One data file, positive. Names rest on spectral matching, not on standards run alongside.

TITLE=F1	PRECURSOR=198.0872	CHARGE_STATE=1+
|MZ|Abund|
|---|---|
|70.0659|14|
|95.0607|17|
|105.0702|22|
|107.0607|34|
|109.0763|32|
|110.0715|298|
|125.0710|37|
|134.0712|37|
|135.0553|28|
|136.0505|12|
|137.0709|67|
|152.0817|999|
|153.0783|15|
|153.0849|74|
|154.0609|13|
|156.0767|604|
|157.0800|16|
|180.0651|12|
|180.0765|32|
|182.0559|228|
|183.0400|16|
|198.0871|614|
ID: Formula C8H11N3O3, ion [M+H]+. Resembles N-Acetylhistidine (OC(=O)C(Cc1cnc[nH]1)NC(C)=O) but not peak for peak; possibly an isomer. Retention time: 8.6 min. Collision energy 30.
Assigned peaks: 198.0871 C8H12N3O3+ (precursor); 180.0765 C8H10N3O2+ loss of H2O; 156.0767 C6H10N3O2+ loss of C2H2O; 152.0817 C7H10N3O+ loss of CH2O2; 134.0712 C7H8N3+ loss of CH2O2 + H2O; 110.0715 C5H8N3+ loss of C3H4O3; 95.0607 C5H7N2+ loss of C3H5NO3

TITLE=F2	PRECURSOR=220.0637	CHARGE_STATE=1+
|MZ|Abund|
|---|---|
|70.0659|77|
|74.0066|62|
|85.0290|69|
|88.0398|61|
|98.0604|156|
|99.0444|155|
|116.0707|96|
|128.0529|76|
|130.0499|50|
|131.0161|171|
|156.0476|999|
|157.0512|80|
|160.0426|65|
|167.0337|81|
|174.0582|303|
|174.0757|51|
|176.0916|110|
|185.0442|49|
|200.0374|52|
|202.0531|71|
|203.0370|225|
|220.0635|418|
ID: Likely formula C8H13NO4S ([M+H]+, ion C8H14NO4S+). Class: Carboxylic acids and derivatives. Estimated probability 0.85. Retention time: 8.6 min. Collision energy 30.
Assigned peaks: 220.0635 C8H14NO4S+ (precursor); 203.0370 C8H11O4S+ loss of NH3; 202.0531 C8H12NO3S+ loss of H2O; 176.0916 C7H14NO4+ loss of CS; 174.0757 C7H12NO4+ loss of CH2S; 174.0582 C7H12NO2S+ loss of CH2O2; 160.0426 C6H10NO2S+ loss of C2H4O2; 156.0476 C7H10NOS+ loss of CH2O2 + H2O; 131.0161 C5H7O2S+ loss of C3H7NO2; 130.0499 C5H8NO3+ loss of C3H6OS; 128.0529 C6H10NS+ loss of C2H4O4; 116.0707 C5H10NO2+ loss of C3H4O2S; 99.0444 C5H7O2+ loss of C3H7NO2S; 98.0604 C5H8NO+ loss of C3H6O3S; 88.0398 C3H6NO2+ loss of C5H8O2S; 85.0290 C4H5O2+ loss of C4H9NO2S; 74.0066 C2H4NS+ loss of C6H10O4; 70.0659 C4H8N+ loss of C4H6O4S
Candidates for C8H13NO4S [M+H]+, with the chance of each: O=C(O)CCCC1NC(C(=O)O)CS1 (in silico), p=0.13; not listed, p=0.87

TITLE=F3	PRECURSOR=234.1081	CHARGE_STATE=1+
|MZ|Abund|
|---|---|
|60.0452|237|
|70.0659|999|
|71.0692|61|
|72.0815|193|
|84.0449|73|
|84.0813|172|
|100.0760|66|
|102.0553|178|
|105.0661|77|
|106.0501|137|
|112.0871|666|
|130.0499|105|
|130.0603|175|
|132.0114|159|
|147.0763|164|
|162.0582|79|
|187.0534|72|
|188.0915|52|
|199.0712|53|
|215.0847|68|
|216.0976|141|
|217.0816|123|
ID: Likely formula C8H15N3O5 ([M+H]+, ion C8H16N3O5+). Estimated probability 0.95. Retention time: 8.6 min. Collision energy 30.
Assigned peaks: 217.0816 C8H13N2O5+ loss of NH3; 216.0976 C8H14N3O4+ loss of H2O; 199.0712 C8H11N2O4+ loss of H2O + NH3; 147.0763 C5H11N2O3+ loss of C3H5NO2; 130.0499 C5H8NO3+ loss of C3H8N2O2; 112.0871 C5H10N3+ loss of C3H6O5; 106.0501 C3H8NO3+ loss of C5H8N2O2; 105.0661 C3H9N2O2+ loss of C5H7NO3; 102.0553 C4H8NO2+ loss of C4H8N2O3; 100.0760 C5H10NO+ loss of C3H6N2O4; 84.0813 C5H10N+ loss of C3H6N2O5; 84.0449 C4H6NO+ loss of C4H10N2O4; 72.0815 C4H10N+ loss of C4H6N2O5; 70.0659 C4H8N+ loss of C4H8N2O5; 60.0452 C2H6NO+ loss of C6H10N2O4

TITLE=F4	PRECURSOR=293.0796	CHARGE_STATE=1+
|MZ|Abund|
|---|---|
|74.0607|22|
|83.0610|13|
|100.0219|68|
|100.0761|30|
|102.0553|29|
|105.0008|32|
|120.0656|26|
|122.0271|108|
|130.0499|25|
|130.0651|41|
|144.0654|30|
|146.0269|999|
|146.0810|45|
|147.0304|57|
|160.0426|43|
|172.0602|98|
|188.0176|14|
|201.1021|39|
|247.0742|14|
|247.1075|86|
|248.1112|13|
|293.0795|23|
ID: Likely formula C10H16N2O6S ([M+H]+, ion C10H17N2O6S+). Class: Carboxylic acids and derivatives. Estimated probability 0.94. Retention time: 8.6 min. Collision energy 30.
Assigned peaks: 293.0795 C10H17N2O6S+ (precursor); 172.0602 C7H10NO4+ loss of C3H7NO2S; 160.0426 C6H10NO2S+ loss of C4H7NO4; 146.0810 C6H12NO3+ loss of C4H5NO3S; 146.0269 C5H8NO2S+ loss of C5H9NO4; 130.0651 C9H8N+ loss of CH9NO6S; 122.0271 C3H8NO2S+ loss of C7H9NO4; 100.0219 C4H6NS+ loss of C6H11NO6

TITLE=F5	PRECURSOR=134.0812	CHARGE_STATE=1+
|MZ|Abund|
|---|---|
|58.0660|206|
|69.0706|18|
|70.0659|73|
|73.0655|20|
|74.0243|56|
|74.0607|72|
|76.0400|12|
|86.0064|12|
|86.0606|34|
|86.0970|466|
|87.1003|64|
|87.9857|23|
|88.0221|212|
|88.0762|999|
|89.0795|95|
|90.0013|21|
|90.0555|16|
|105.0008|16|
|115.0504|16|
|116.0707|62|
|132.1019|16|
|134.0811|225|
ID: Likely formula C5H11NO3 ([M+H]+, ion C5H12NO3+). Class: Carboxylic acids and derivatives. Estimated probability 0.98. Retention time: 8.7 min. Collision energy 30.
Assigned peaks: 134.0811 C5H12NO3+ (precursor); 116.0707 C5H10NO2+ loss of H2O; 88.0762 C4H10NO+ loss of CH2O2; 74.0607 C3H8NO+ loss of C2H4O2; 74.0243 C2H4NO2+ loss of C3H8O; 70.0659 C4H8N+ loss of CH2O2 + H2O; 58.0660 C3H8N+ loss of C2H4O3

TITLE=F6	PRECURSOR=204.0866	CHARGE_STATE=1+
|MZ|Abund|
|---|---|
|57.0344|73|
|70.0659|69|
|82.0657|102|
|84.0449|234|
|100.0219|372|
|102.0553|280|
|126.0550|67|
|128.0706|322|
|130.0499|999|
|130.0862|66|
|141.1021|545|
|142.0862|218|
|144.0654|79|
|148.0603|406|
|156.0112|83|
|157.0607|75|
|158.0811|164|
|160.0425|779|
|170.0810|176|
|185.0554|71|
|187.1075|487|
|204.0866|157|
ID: Likely formula C8H13NO5 ([M+H]+, ion C8H14NO5+). Class: Carboxylic acids and derivatives. Estimated probability 0.94. Retention time: 8.7 min. Collision energy 30.
Assigned peaks: 204.0866 C8H14NO5+ (precursor); 158.0811 C7H12NO3+ loss of CH2O2; 148.0603 C5H10NO4+ loss of C3H4O; 144.0654 C6H10NO3+ loss of C2H4O2; 142.0862 C7H12NO2+ loss of CH2O3; 130.0862 C6H12NO2+ loss of C2H2O3; 130.0499 C5H8NO3+ loss of C3H6O2; 128.0706 C6H10NO2+ loss of C2H4O3; 126.0550 C6H8NO2+ loss of C2H6O3; 102.0553 C4H8NO2+ loss of C4H6O3; 84.0449 C4H6NO+ loss of C4H8O4; 82.0657 C5H8N+ loss of C3H6O5; 70.0659 C4H8N+ loss of C4H6O5; 57.0344 C3H5O+ loss of C5H9NO4
Candidates for C8H13NO5 [M+H]+, with the chance of each: 2-(propanoylamino)pentanedioic acid, CCC(=O)NC(CCC(=O)O)C(=O)O, p=0.12; not listed, p=0.88

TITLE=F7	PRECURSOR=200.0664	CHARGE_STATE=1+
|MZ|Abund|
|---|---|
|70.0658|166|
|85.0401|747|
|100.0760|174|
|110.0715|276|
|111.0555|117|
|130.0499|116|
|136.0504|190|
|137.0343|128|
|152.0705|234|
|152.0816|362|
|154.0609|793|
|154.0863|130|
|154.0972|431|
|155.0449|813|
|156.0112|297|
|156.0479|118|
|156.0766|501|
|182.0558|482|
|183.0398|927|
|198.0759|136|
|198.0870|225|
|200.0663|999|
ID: Likely formula C7H9N3O4 ([M+H]+, ion C7H10N3O4+). Estimated probability 0.85. Retention time: 8.7 min. Collision energy 30.
Assigned peaks: 200.0663 C7H10N3O4+ (precursor); 183.0398 C7H7N2O4+ loss of NH3; 182.0558 C7H8N3O3+ loss of H2O; 156.0766 C6H10N3O2+ loss of CO2; 155.0449 C6H7N2O3+ loss of CH3NO; 154.0609 C6H8N3O2+ loss of CH2O2; 137.0343 C6H5N2O2+ loss of CH5NO2; 136.0504 C6H6N3O+ loss of CH2O2 + H2O; 130.0499 C5H8NO3+ loss of C2H2N2O; 111.0555 C5H7N2O+ loss of C2H3NO3; 110.0715 C5H8N3+ loss of C2H2O4; 100.0760 C5H10NO+ loss of C2N2O3; 85.0401 C3H5N2O+ loss of C4H5NO3; 70.0658 C4H8N+ loss of C3H2N2O4

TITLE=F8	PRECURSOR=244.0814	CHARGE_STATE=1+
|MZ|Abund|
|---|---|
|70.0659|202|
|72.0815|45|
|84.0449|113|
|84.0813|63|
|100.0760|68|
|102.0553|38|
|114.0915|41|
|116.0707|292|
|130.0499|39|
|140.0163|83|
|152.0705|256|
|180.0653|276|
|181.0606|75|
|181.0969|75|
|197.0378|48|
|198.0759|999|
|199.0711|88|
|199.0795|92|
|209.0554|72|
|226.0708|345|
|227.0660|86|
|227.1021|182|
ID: Likely formula C10H13NO6 ([M+H]+, ion C10H14NO6+). Class: Carboxylic acids and derivatives. Estimated probability 0.97. Retention time: 8.7 min. Collision energy 30.
Assigned peaks: 226.0708 C10H12NO5+ loss of H2O; 198.0759 C9H12NO4+ loss of CH2O2; 180.0653 C9H10NO3+ loss of CH2O2 + H2O; 152.0705 C8H10NO2+ loss of C2H4O4; 116.0707 C5H10NO2+ loss of C5H4O4; 114.0915 C6H12NO+ loss of C4H2O5; 100.0760 C5H10NO+ loss of C5H4O5; 84.0813 C5H10N+ loss of C5H4O6; 84.0449 C4H6NO+ loss of C6H8O5; 72.0815 C4H10N+ loss of C6H4O6; 70.0659 C4H8N+ loss of C6H6O6

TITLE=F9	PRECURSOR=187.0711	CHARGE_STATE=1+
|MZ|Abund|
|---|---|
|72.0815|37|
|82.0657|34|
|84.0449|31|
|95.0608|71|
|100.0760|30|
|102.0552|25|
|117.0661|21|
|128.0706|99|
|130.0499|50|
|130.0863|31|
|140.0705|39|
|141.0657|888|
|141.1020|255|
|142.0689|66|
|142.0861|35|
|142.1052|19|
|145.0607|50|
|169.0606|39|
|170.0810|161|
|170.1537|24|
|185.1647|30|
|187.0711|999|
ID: Likely formula C7H10N2O4 ([M+H]+, ion C7H11N2O4+). Estimated probability 0.91. Retention time: 8.7 min. Collision energy 30.
Assigned peaks: 187.0711 C7H11N2O4+ (precursor); 169.0606 C7H9N2O3+ loss of H2O; 145.0607 C5H9N2O3+ loss of C2H2O; 141.0657 C6H9N2O2+ loss of CH2O2; 130.0499 C5H8NO3+ loss of C2H3NO; 128.0706 C6H10NO2+ loss of CHNO2; 95.0608 C5H7N2+ loss of C2H4O4; 72.0815 C4H10N+ loss of C3HNO4

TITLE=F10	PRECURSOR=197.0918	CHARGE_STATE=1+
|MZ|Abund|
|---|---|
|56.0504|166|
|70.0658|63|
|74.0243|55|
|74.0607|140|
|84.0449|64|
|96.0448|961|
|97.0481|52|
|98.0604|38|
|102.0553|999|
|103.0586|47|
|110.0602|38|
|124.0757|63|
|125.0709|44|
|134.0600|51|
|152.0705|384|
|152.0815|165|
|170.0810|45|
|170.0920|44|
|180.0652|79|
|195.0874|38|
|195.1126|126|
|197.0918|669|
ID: Composition C9H13N2O3+; not identified further. Estimated probability 0.98. Retention time: 8.7 min. Collision energy 30.
Assigned peaks: 197.0918 C9H13N2O3+ (precursor); 180.0652 C9H10NO3+ loss of NH3; 170.0810 C8H12NO3+ loss of HCN; 152.0705 C8H10NO2+ loss of CH3NO; 134.0600 C8H8NO+ loss of CH5NO2; 125.0709 C6H9N2O+ loss of C3H4O2; 124.0757 C7H10NO+ loss of C2H3NO2; 102.0553 C4H8NO2+ loss of C5H5NO; 96.0448 C5H6NO+ loss of C4H7NO2; 84.0449 C4H6NO+ loss of C5H7NO2; 74.0607 C3H8NO+ loss of C6H5NO2; 74.0243 C2H4NO2+ loss of C7H9NO; 70.0658 C4H8N+ loss of C5H5NO3; 56.0504 C3H6N+ loss of C6H7NO3

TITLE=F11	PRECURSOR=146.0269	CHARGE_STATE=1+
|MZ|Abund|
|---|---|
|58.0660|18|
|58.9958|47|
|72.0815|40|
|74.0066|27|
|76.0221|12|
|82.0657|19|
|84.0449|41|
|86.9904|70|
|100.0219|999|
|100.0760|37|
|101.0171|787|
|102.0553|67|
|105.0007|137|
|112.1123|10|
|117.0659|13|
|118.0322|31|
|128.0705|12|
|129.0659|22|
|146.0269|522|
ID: Composition C5H8NO2S+; not identified further. Class: Carboxylic acids and derivatives. Estimated probability 1.00. Retention time: 8.8 min. Collision energy 30.
Assigned peaks: 146.0269 C5H8NO2S+ (precursor); 105.0007 C3H5O2S+ loss of C2H3N; 102.0553 C4H8NO2+ loss of CS; 100.0219 C4H6NS+ loss of CH2O2; 86.9904 C3H3OS+ loss of C2H5NO; 84.0449 C4H6NO+ loss of CH2OS; 58.9958 C2H3S+ loss of C3H5NO2

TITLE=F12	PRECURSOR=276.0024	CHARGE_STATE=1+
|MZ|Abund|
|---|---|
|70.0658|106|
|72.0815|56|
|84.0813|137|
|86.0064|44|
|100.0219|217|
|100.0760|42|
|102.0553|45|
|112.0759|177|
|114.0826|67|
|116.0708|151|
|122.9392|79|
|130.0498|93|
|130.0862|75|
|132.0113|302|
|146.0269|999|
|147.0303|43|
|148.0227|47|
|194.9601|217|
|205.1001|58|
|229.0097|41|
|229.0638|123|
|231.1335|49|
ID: Composition C6H14NO5S3+; not identified further. This ion alone may not settle the call. Estimated probability 0.97. Retention time: 8.8 min. Collision energy 30.
Assigned peaks: 194.9601 C5H7O2S3+ loss of CH7NO3; 146.0269 C5H8NO2S+ loss of CH6O3S2; 132.0113 C4H6NO2S+ loss of C2H8O3S2; 130.0862 C6H12NO2+ loss of H2O3S3; 130.0498 C5H8NO3+ loss of CH6O2S3; 116.0708 C5H10NO2+ loss of CH4O3S3; 112.0759 C6H10NO+ loss of H4O4S3; 102.0553 C4H8NO2+ loss of C2H6O3S3; 100.0760 C5H10NO+ loss of CH4O4S3; 100.0219 C4H6NS+ loss of C2H8O5S2; 86.0064 C3H4NS+ loss of C3H10O5S2; 84.0813 C5H10N+ loss of CH4O5S3; 72.0815 C4H10N+; 70.0658 C4H8N+

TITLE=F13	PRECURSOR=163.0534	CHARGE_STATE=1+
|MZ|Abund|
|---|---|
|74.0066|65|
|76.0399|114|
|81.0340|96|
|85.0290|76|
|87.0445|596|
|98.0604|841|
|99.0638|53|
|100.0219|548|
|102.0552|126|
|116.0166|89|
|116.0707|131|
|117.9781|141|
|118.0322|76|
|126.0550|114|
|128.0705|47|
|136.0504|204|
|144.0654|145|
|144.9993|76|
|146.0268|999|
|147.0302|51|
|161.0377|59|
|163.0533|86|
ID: Composition C5H11N2O2S+; not identified further. Class: Carboxylic acids and derivatives. Estimated probability 0.99. Retention time: 8.8 min. Collision energy 30.
Assigned peaks: 163.0533 C5H11N2O2S+ (precursor); 146.0268 C5H8NO2S+ loss of NH3; 118.0322 C4H8NOS+ loss of CH3NO; 116.0707 C5H10NO2+ loss of HNS; 116.0166 C4H6NOS+ loss of CH5NO; 102.0552 C4H8NO2+ loss of CH3NS; 100.0219 C4H6NS+ loss of CH5NO2; 98.0604 C5H8NO+ loss of H3NOS; 87.0445 C4H7O2+ loss of CH4N2S; 85.0290 C4H5O2+ loss of CH6N2S; 81.0340 C5H5O+ loss of H6N2OS; 76.0399 C2H6NO2+ loss of C3H5NS; 74.0066 C2H4NS+ loss of C3H7NO2
Candidates for C5H10N2O2S [M+H]+, with the chance of each: 2-amino-3-(2-iminoethylsulfanyl)propanoic acid, N=CCSCC(N)C(=O)O, p=0.10; not listed, p=0.90

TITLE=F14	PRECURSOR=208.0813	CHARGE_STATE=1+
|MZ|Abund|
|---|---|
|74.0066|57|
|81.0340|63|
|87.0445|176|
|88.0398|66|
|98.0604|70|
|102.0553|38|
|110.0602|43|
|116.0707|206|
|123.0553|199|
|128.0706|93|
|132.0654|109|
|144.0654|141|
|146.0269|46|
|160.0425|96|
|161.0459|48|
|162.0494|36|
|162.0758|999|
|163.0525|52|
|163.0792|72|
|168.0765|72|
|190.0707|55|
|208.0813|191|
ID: Likely formula C7H13NO6 ([M+H]+, ion C7H14NO6+). Class: Carboxylic acids and derivatives. Estimated probability 0.98. Retention time: 8.8 min. Collision energy 30.
Assigned peaks: 208.0813 C7H14NO6+ (precursor); 190.0707 C7H12NO5+ loss of H2O; 162.0758 C6H12NO4+ loss of CH2O2; 144.0654 C6H10NO3+ loss of CH2O2 + H2O; 132.0654 C5H10NO3+ loss of C2H4O3; 128.0706 C6H10NO2+ loss of CH4O4; 116.0707 C5H10NO2+ loss of C2H4O4; 110.0602 C6H8NO+ loss of CH6O5; 98.0604 C5H8NO+ loss of C2H6O5; 88.0398 C3H6NO2+ loss of C4H8O4; 87.0445 C4H7O2+ loss of C3H7NO4; 81.0340 C5H5O+ loss of C2H9NO5

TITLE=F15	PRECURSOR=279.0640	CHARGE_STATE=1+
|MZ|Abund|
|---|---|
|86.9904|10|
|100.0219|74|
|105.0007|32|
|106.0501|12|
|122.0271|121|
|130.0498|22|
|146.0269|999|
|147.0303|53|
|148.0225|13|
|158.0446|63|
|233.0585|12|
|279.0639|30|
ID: Best formula C9H14N2O6S as [M+H]+; not identified further. Retention time: 8.8 min. Collision energy 30.
Assigned peaks: 279.0639 C9H15N2O6S+ (precursor); 158.0446 C6H8NO4+ loss of C3H7NO2S; 146.0269 C5H8NO2S+ loss of C4H7NO4; 122.0271 C3H8NO2S+ loss of C6H7NO4; 100.0219 C4H6NS+ loss of C5H9NO6

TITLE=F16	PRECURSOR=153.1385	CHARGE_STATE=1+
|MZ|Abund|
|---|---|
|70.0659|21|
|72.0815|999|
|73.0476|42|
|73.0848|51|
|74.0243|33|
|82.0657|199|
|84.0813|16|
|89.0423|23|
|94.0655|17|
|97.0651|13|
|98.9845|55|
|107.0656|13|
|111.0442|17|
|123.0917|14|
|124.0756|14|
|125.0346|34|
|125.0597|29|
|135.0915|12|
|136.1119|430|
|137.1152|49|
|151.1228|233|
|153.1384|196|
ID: Composition C9H17N2+; not identified further. Estimated probability 0.99. Retention time: 8.8 min. Collision energy 30.
Assigned peaks: 153.1384 C9H17N2+ (precursor); 136.1119 C9H14N+ loss of NH3; 82.0657 C5H8N+ loss of C4H9N; 72.0815 C4H10N+ loss of C5H7N

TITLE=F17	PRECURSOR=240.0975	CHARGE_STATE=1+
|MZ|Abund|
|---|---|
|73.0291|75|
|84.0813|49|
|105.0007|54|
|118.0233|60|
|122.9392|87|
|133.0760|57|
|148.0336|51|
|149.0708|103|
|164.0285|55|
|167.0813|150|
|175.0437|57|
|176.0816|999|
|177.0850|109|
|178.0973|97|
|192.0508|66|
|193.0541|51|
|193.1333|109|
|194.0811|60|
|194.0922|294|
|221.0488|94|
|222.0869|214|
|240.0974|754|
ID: Composition C10H14N3O4+; not identified further. Estimated probability 0.99. Retention time: 8.8 min. Collision energy 30.
Assigned peaks: 240.0974 C10H14N3O4+ (precursor); 222.0869 C10H12N3O3+ loss of H2O; 194.0922 C9H12N3O2+ loss of CH2O2; 178.0973 C9H12N3O+ loss of CH2O3; 176.0816 C9H10N3O+ loss of CH2O2 + H2O; 167.0813 C8H11N2O2+ loss of C2H3NO2; 149.0708 C8H9N2O+ loss of C2H5NO3; 133.0760 C8H9N2+ loss of C2H5NO4; 84.0813 C5H10N+ loss of C5H4N2O4; 73.0291 C3H5O2+ loss of C7H9N3O2

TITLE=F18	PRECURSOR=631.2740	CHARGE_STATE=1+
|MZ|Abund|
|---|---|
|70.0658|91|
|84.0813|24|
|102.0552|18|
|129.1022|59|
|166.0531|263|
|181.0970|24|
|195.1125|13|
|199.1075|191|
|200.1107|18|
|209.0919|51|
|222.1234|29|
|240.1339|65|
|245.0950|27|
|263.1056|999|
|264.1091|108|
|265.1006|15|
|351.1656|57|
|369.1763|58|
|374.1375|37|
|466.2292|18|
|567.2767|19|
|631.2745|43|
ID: Likely formula C26H42N6O10S ([M+H]+, ion C26H43N6O10S+). Class: Polypeptides. Estimated probability 0.93. Retention time: 8.8 min. Collision energy 30.
Assigned peaks: 631.2745 C26H43N6O10S+ (precursor); 240.1339 C11H18N3O3+; 209.0919 C10H13N2O3+; 199.1075 C9H15N2O3+; 166.0531 C5H12NO3S+; 129.1022 C6H13N2O+; 70.0658 C4H8N+
Candidates for C26H42N6O10S [M+H]+, with the chance of each: CS(=O)CCC(NC(=O)C1CCCN1C(=O)C(CCC(=O)O)NC(=O)C(CCCCN)NC(=O)C1CCC(=O)N1)C(=O)O (in silico), p=0.23; not listed, p=0.77

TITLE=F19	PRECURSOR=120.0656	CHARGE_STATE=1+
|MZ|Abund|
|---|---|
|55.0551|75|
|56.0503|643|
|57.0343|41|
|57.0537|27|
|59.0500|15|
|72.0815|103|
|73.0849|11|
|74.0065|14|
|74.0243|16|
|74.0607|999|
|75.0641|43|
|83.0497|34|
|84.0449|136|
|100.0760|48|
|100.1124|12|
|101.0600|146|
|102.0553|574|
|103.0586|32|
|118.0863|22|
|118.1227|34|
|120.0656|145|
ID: Likely formula C4H9NO3 ([M+H]+, ion C4H10NO3+). Class: Carboxylic acids and derivatives. Estimated probability 0.98. Retention time: 8.8 min. Collision energy 30.
Assigned peaks: 120.0656 C4H10NO3+ (precursor); 102.0553 C4H8NO2+ loss of H2O; 84.0449 C4H6NO+ loss of 2 H2O; 74.0607 C3H8NO+ loss of CH2O2; 57.0343 C3H5O+ loss of CH5NO2; 56.0503 C3H6N+ loss of CH2O2 + H2O
Candidates for C4H9NO3 [M+H]+, with the chance of each: threonine, CC(O)C(N)C(=O)O, p=0.16; not listed, p=0.84

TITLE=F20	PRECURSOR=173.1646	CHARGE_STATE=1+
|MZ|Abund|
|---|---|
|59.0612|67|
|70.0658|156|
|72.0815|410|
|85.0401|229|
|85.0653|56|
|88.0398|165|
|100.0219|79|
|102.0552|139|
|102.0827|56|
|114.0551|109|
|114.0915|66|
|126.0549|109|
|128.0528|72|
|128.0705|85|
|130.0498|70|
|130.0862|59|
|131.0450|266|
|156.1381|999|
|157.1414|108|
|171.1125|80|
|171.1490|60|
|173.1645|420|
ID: Likely formula C9H20N2O ([M+H]+, ion C9H21N2O+). Estimated probability 0.96. Retention time: 8.9 min. Collision energy 30.
Assigned peaks: 173.1645 C9H21N2O+ (precursor); 156.1381 C9H18NO+ loss of NH3; 114.0915 C6H12NO+ loss of C3H9N; 85.0653 C5H9O+ loss of C4H12N2; 72.0815 C4H10N+ loss of C5H11NO; 70.0658 C4H8N+ loss of C5H13NO; 59.0612 C2H7N2+ loss of C7H14O

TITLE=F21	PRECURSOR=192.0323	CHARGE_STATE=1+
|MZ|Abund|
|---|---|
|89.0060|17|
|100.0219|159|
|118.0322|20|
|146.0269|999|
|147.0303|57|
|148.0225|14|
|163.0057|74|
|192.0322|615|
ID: Composition C6H10NO4S+; not identified further. Class: Carboxylic acids and derivatives. Estimated probability 1.00. Retention time: 8.9 min. Collision energy 30.
Assigned peaks: 192.0322 C6H10NO4S+ (precursor); 163.0057 C5H7O4S+ loss of CH3N; 146.0269 C5H8NO2S+ loss of CH2O2; 100.0219 C4H6NS+ loss of C2H4O4

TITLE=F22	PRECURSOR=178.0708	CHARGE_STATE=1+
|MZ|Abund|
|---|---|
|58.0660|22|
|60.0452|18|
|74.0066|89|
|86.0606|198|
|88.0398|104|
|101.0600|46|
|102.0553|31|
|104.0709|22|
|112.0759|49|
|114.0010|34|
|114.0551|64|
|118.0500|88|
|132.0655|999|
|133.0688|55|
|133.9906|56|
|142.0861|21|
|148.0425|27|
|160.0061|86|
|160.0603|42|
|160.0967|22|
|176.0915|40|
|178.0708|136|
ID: Likely formula C6H11NO5 ([M+H]+, ion C6H12NO5+). Class: Carboxylic acids and derivatives. Estimated probability 0.97. Retention time: 8.9 min. Collision energy 30.
Assigned peaks: 178.0708 C6H12NO5+ (precursor); 160.0603 C6H10NO4+ loss of H2O; 132.0655 C5H10NO3+ loss of CH2O2; 118.0500 C4H8NO3+ loss of C2H4O2; 114.0551 C5H8NO2+ loss of CH2O2 + H2O; 101.0600 C5H9O2+ loss of CH3NO3; 88.0398 C3H6NO2+ loss of C3H6O3; 86.0606 C4H8NO+ loss of C2H4O4
Candidates for C6H11NO5 [M+H]+, with the chance of each: 2-(carboxymethylamino)-3-hydroxybutanoic acid, CC(O)C(NCC(=O)O)C(=O)O, p=0.12; not listed, p=0.88

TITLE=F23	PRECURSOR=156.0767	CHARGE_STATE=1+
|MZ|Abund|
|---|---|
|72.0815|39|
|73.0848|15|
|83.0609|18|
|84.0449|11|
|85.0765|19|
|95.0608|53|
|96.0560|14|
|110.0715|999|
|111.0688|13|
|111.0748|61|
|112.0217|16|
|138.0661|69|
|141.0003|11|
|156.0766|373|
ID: Composition C6H10N3O2+; not identified further. Class: Carboxylic acids and derivatives. Estimated probability 1.00. Retention time: 8.9 min. Collision energy 30.
Assigned peaks: 156.0766 C6H10N3O2+ (precursor); 138.0661 C6H8N3O+ loss of H2O; 110.0715 C5H8N3+ loss of CH2O2; 95.0608 C5H7N2+ loss of CH3NO2

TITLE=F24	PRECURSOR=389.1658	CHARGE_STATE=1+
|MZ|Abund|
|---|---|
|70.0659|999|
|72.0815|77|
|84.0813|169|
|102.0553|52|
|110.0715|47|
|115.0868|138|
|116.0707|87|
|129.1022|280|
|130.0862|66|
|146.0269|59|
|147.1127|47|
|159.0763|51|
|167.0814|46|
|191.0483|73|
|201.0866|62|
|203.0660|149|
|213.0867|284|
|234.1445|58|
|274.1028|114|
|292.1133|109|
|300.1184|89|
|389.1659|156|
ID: Likely formula C15H24N4O8 ([M+H]+, ion C15H25N4O8+). Estimated probability 0.97. Retention time: 8.9 min. Collision energy 30.
Assigned peaks: 389.1659 C15H25N4O8+ (precursor); 300.1184 C12H18N3O6+ loss of C3H7NO2; 292.1133 C10H18N3O7+ loss of C5H7NO; 274.1028 C10H16N3O6+ loss of C5H9NO2; 234.1445 C9H20N3O4+ loss of C6H5NO4; 213.0867 C9H13N2O4+ loss of C6H12N2O4; 203.0660 C7H11N2O5+ loss of C8H14N2O3; 201.0866 C8H13N2O4+ loss of C7H12N2O4; 167.0814 C8H11N2O2+; 159.0763 C6H11N2O3+; 147.1127 C6H15N2O2+; 130.0862 C6H12NO2+; 129.1022 C6H13N2O+; 116.0707 C5H10NO2+; 115.0868 C5H11N2O+; 110.0715 C5H8N3+; 102.0553 C4H8NO2+; 84.0813 C5H10N+; 72.0815 C4H10N+; 70.0659 C4H8N+
Candidates for C15H24N4O8 [M+H]+, with the chance of each: CC(NC(=O)C(CO)NC(=O)C(CC(=O)O)NC(=O)C1CCCN1)C(=O)O (in silico), p=0.12; not listed, p=0.88

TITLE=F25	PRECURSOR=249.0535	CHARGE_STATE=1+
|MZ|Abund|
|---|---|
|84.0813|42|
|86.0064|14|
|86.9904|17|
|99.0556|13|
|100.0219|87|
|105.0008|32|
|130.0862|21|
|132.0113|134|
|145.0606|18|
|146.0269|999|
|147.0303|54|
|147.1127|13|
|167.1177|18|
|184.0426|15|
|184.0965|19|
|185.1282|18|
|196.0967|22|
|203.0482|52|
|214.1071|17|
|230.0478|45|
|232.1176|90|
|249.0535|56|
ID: Likely formula C8H12N2O5S ([M+H]+, ion C8H13N2O5S+). Class: Carboxylic acids and derivatives. Estimated probability 0.99. Retention time: 8.9 min. Collision energy 30.
Assigned peaks: 249.0535 C8H13N2O5S+ (precursor); 203.0482 C7H11N2O3S+ loss of CH2O2; 146.0269 C5H8NO2S+ loss of C3H5NO3; 132.0113 C4H6NO2S+ loss of C4H7NO3; 100.0219 C4H6NS+ loss of C4H7NO5; 84.0813 C5H10N+ loss of C3H3NO5S
Candidates for C8H12N2O5S [M+H]+, with the chance of each: CC1(C(=O)NCC(=O)O)NC(C(=O)O)CS1 (in silico), p=0.16; O=C(O)CNC(=O)C1CSCC(C(=O)O)N1 (in silico), p=0.03; not listed, p=0.81

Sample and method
Organism: Mus musculus gut microbiota
MS platform: Thermo Q Exactive Orbitrap
Sample: dose: 4 g/L; material: culture medium of fecal microbiota; time: 24 h; method: HILIC positive mode; treatment: 13C-cellulose; chromatography: HILIC; SeQuant ZIC-HILIC (150 x 2.1mm, 5um)
Study: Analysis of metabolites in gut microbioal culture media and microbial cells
